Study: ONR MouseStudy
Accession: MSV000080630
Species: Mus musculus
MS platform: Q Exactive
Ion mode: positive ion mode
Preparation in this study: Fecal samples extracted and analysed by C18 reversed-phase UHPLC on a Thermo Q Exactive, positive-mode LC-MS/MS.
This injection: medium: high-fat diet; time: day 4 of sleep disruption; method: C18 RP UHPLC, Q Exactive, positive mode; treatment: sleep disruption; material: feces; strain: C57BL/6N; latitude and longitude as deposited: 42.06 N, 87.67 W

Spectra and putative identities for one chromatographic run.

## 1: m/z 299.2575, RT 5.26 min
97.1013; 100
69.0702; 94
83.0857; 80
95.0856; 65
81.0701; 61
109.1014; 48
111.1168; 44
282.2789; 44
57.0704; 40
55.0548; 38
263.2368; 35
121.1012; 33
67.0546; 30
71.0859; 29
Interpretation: Peaks explained: 97.1013 C7H13+, 83.0857 C6H11+, 69.0702 C5H9+. Ion formula C18H35O3+; adduct and structure open. Confidence 1.00.

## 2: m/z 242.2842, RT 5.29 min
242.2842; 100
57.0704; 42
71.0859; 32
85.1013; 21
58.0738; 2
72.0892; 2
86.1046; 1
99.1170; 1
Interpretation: Main product ions: 85.1013 C6H13+, 71.0859 C5H11+, 57.0704 C4H9+. Ion formula C16H36N+; adduct and structure open. Likely class: Organonitrogen compounds. Confidence 1.00.

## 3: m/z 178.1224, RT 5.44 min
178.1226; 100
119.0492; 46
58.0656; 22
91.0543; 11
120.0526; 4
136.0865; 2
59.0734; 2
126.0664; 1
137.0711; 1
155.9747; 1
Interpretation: Ion formula C11H16NO+; adduct and structure open. Likely class: Benzene and substituted derivatives. Confidence 1.00.
Ranked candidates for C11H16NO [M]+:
  (3-formylphenyl)methyl-trimethylazanium, C[N+](C)(C)Cc1cccc(C=O)c1 0.34
  (2-formylphenyl)methyl-trimethylazanium, C[N+](C)(C)Cc1ccccc1C=O 0.27
  trimethyl(phenacyl)azanium, C[N+](C)(C)CC(=O)c1ccccc1 0.16
  (4-formylphenyl)methyl-trimethylazanium, C[N+](C)(C)Cc1ccc(C=O)cc1 0.04
  something else 0.19

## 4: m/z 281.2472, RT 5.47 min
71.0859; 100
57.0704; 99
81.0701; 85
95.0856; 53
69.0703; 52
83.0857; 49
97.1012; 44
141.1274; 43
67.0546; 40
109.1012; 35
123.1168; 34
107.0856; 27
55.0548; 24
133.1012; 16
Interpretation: Peaks explained: 71.0859 C5H11+, 57.0704 C4H9+. Ion formula C18H33O2+; adduct and structure open. Likely class: Fatty Acyls. Confidence 1.00.

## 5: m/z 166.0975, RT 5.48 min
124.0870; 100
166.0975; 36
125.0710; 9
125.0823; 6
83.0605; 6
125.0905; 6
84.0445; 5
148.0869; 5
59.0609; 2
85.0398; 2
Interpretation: Fragments: 125.0710 C6H9N2O+, 124.0870 C6H10N3+, 83.0605 C4H7N2+. Ion formula C8H12N3O+; adduct and structure open. Confidence 0.99.

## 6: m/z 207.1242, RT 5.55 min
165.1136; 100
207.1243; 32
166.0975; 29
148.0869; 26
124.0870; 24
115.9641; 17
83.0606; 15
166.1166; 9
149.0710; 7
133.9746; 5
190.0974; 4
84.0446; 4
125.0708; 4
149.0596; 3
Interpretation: Peaks explained: 166.0975 C8H12N3O+, 165.1136 C8H13N4+, 149.0710 C8H9N2O+, 148.0869 C8H10N3+, 124.0870 C6H10N3+, 83.0606 C4H7N2+. Ion C10H15N4O+, likely [M+H]+ of C10H14N4O; structure open. Confidence 0.79.

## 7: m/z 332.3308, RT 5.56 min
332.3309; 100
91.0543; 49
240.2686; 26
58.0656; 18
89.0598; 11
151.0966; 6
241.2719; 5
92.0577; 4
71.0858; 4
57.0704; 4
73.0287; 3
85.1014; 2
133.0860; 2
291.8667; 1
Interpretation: Fragment formulas: 240.2686 C16H34N+, 91.0543 C7H7+, 85.1014 C6H13+, 71.0858 C5H11+, 58.0656 C3H8N+, 57.0704 C4H9+. Benzyl-dimethyl-tetradecylammonium, CCCCCCCCCCCCCC[N+](C)(C)Cc1ccccc1 or a close isomer (C23H42N, [M]+). Likely class: Benzene and substituted derivatives. Confidence 0.95.
Ranked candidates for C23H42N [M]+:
  Benzyl-dimethyl-tetradecylammonium, CCCCCCCCCCCCCC[N+](C)(C)Cc1ccccc1 0.95
  something else 0.05

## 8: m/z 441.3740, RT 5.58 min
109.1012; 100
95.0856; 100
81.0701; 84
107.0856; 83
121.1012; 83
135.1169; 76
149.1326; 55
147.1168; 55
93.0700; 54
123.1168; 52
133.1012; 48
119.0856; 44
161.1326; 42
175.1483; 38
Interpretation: Peaks explained: 109.1012 C8H13+, 95.0856 C7H11+, 81.0701 C6H9+. C30H48O2, seen as [M+H]+. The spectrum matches 22-Hydoxy-2-hopen-1-one, CC(C)(O)C1CCC2(C)C1CCC1(C)C2CCC2C3(C)C(=O)C=CC(C)(C)C3CCC21C (MSI level 2).

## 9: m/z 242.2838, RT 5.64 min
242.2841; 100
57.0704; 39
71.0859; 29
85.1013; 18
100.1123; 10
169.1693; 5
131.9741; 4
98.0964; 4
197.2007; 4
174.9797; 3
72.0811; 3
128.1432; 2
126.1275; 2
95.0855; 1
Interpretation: Fragments: 100.1123 C6H14N+, 85.1013 C6H13+, 71.0859 C5H11+, 57.0704 C4H9+. Ion formula C16H36N+; adduct and structure open. Likely class: Organonitrogen compounds. Confidence 1.00.

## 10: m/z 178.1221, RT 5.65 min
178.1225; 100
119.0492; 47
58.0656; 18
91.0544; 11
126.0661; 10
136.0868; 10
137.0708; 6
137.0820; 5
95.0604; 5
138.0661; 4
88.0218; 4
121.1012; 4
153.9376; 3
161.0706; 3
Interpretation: Fragments: 119.0492 C8H7O+, 91.0544 C7H7+, 58.0656 C3H8N+. Ion C11H16NO+, likely [M+H]+ of C11H15NO; structure open. Confidence 0.92.

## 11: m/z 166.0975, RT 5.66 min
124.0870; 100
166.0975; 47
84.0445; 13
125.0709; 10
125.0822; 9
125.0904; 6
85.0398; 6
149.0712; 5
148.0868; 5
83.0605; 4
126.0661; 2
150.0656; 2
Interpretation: Main product ions: 125.0709 C6H9N2O+, 124.0870 C6H10N3+, 84.0445 C4H6NO+. Ion formula C8H12N3O+; adduct and structure open. Confidence 0.99.

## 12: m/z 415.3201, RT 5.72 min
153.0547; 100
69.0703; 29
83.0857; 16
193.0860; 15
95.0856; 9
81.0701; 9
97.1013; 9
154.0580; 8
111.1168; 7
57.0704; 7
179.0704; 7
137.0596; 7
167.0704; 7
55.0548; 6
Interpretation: Assigned ions: 193.0860 C11H13O3+, 153.0547 C8H9O3+, 83.0857 C6H11+, 69.0703 C5H9+. Ion formula C27H43O3+; adduct and structure open. Likely class: Prenol lipids. Confidence 0.99.

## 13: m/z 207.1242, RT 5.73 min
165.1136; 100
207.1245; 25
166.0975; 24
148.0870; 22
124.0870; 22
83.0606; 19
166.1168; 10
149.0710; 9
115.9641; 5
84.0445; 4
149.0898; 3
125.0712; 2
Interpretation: Peaks explained: 166.0975 C8H12N3O+, 165.1136 C8H13N4+, 149.0710 C8H9N2O+, 148.0870 C8H10N3+, 124.0870 C6H10N3+, 83.0606 C4H7N2+. Ion C10H15N4O+, likely [M+H]+ of C10H14N4O; structure open. Confidence 0.80.

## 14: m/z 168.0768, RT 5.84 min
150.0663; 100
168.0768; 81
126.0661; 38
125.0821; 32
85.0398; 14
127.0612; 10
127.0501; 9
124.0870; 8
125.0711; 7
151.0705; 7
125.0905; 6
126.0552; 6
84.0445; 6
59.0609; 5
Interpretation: Peaks explained: 150.0663 C7H8N3O+, 127.0501 C5H7N2O2+, 126.0661 C5H8N3O+, 125.0711 C6H9N2O+, 124.0870 C6H10N3+, 85.0398 C3H5N2O+. Ion C7H10N3O2+, likely [M+H]+ of C7H9N3O2; structure open. Confidence 0.94.
Ranked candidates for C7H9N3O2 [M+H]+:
  N-(6-methoxypyrimidin-4-yl)acetamide, COc1cc(NC(C)=O)ncn1 0.06
  CC(=O)c1c(N)nc(C)[nH]c1=O (in silico) 0.04
  N-(2-methyl-6-oxo-1H-pyrimidin-4-yl)acetamide, CC(=O)Nc1cc(=O)[nH]c(C)n1 (in silico) 0.03
  something else 0.87

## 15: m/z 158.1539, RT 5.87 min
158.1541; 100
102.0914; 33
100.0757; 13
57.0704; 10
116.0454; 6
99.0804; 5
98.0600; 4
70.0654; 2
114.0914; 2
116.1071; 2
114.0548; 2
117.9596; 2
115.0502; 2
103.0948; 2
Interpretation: Ion C9H20NO+, likely [M+H]+ of C9H19NO; structure open. Confidence 0.92.

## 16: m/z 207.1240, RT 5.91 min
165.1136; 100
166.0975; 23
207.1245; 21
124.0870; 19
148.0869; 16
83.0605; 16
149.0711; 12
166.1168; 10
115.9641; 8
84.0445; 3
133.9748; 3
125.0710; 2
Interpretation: Fragment formulas: 166.0975 C8H12N3O+, 165.1136 C8H13N4+, 124.0870 C6H10N3+. Ion C10H15N4O+, likely [M+H]+ of C10H14N4O; structure open. Confidence 0.79.

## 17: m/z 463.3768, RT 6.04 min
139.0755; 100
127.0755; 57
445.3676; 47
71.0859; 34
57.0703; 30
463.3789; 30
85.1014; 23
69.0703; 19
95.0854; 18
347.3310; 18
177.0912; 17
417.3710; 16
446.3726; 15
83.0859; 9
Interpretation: Ion formula C29H51O4+; adduct and structure open. Confidence 0.98.

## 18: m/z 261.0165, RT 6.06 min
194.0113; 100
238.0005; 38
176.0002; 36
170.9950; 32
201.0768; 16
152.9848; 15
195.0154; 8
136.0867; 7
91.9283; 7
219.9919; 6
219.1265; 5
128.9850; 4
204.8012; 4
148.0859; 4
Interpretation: Unassigned.

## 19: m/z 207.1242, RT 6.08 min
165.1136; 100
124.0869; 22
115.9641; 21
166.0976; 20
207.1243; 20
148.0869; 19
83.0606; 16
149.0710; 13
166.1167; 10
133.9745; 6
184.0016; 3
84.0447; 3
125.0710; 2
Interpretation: Fragment formulas: 165.1136 C8H13N4+, 124.0869 C6H10N3+. Ion formula C10H15N4O+; adduct and structure open. Confidence 0.95.

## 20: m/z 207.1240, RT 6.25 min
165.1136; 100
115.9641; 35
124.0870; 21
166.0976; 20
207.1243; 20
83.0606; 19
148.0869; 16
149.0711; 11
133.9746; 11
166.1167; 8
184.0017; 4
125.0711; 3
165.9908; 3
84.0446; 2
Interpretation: Main product ions: 165.1136 C8H13N4+, 124.0870 C6H10N3+. Ion formula C10H15N4O+; adduct and structure open. Confidence 0.95.

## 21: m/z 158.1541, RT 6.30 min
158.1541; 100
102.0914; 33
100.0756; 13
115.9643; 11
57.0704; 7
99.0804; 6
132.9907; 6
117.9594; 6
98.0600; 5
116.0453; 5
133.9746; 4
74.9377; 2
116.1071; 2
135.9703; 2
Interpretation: Main product ions: 102.0914 C5H12NO+, 100.0756 C5H10NO+, 57.0704 C4H9+. Ion C9H20NO+, likely [M+H]+ of C9H19NO; structure open. Confidence 0.94.

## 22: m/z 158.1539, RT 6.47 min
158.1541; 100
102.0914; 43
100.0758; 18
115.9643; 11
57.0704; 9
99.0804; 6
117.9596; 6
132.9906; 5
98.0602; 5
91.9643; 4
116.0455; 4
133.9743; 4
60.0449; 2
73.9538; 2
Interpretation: Fragments: 102.0914 C5H12NO+, 100.0758 C5H10NO+. Ion C9H20NO+, likely [M+H]+ of C9H19NO; structure open. Confidence 0.93.

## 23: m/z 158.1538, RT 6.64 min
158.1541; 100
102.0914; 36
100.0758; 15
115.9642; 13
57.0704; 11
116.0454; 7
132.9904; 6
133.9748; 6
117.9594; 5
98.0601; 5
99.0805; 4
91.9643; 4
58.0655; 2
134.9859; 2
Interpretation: Fragments: 102.0914 C5H12NO+, 100.0758 C5H10NO+, 99.0805 C6H11O+, 58.0655 C3H8N+, 57.0704 C4H9+. Ion C9H20NO+, likely [M+H]+ of C9H19NO; structure open. Confidence 0.93.

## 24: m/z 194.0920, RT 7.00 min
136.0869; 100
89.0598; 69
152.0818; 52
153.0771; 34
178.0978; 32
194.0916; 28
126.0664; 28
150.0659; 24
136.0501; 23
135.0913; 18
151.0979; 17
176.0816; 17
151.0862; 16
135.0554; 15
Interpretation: Fragment formulas: 152.0818 C7H10N3O+, 150.0659 C7H8N3O+, 136.0869 C7H10N3+, 126.0664 C5H8N3O+. Ion formula C9H12N3O2+; adduct and structure open. Confidence 0.98.

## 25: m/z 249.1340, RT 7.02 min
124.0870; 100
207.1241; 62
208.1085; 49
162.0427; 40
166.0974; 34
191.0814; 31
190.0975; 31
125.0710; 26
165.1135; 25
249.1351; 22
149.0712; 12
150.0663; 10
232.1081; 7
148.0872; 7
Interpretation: Main product ions: 208.1085 C10H14N3O2+, 207.1241 C10H15N4O+, 124.0870 C6H10N3+. Formula only (level 4): ion C12H17N4O2+; adduct uncertain.

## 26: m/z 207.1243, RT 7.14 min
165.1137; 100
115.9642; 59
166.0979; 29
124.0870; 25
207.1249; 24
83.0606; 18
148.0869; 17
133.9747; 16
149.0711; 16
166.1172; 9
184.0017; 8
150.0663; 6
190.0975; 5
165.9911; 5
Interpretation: Main product ions: 166.0979 C8H12N3O+, 165.1137 C8H13N4+, 124.0870 C6H10N3+. Ion formula C10H15N4O+; adduct and structure open. Confidence 0.95.

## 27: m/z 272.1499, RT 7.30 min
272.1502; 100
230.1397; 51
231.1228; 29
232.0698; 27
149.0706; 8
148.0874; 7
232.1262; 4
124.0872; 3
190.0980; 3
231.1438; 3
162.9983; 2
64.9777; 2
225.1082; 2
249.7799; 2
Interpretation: Unknown.

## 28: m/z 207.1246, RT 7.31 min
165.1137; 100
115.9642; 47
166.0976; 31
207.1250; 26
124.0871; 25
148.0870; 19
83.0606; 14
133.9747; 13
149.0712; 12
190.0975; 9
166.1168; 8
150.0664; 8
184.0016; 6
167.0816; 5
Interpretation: Peaks explained: 166.0976 C8H12N3O+, 165.1137 C8H13N4+. Ion formula C10H15N4O+; adduct and structure open. Confidence 0.95.

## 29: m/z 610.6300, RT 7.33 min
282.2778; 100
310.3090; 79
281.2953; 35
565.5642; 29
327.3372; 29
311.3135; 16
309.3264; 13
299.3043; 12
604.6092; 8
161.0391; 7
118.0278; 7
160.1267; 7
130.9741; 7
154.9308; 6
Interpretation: No confident match or formula.

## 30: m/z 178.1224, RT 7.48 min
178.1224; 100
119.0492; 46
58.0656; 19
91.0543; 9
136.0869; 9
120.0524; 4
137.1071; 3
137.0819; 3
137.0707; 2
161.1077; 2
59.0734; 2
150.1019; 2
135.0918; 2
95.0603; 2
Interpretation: Main product ions: 119.0492 C8H7O+, 58.0656 C3H8N+. Ion formula C11H16NO+; adduct and structure open. Confidence 1.00.
Ranked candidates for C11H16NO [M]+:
  (2-formylphenyl)methyl-trimethylazanium, C[N+](C)(C)Cc1ccccc1C=O 0.08
  (3-formylphenyl)methyl-trimethylazanium, C[N+](C)(C)Cc1cccc(C=O)c1 0.05
  something else 0.87

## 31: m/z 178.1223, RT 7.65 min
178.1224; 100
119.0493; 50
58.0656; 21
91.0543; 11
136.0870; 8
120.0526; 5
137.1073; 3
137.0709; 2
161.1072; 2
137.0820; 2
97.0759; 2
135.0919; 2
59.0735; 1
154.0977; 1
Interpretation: Fragment formulas: 119.0493 C8H7O+, 91.0543 C7H7+, 58.0656 C3H8N+. Ion formula C11H16NO+; adduct and structure open. Confidence 1.00.
Ranked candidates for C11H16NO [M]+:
  (2-formylphenyl)methyl-trimethylazanium, C[N+](C)(C)Cc1ccccc1C=O 0.08
  (3-formylphenyl)methyl-trimethylazanium, C[N+](C)(C)Cc1cccc(C=O)c1 0.05
  something else 0.87

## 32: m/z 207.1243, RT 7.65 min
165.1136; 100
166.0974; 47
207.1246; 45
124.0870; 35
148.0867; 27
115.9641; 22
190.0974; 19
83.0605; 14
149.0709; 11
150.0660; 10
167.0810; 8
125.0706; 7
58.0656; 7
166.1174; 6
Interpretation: Assigned ions: 166.0974 C8H12N3O+, 165.1136 C8H13N4+. Ion formula C10H15N4O+; adduct and structure open. Confidence 1.00.

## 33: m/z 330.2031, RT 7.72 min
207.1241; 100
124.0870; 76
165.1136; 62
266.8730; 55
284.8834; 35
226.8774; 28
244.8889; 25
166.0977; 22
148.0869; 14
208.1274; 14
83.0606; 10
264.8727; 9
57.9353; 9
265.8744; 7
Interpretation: Unknown.
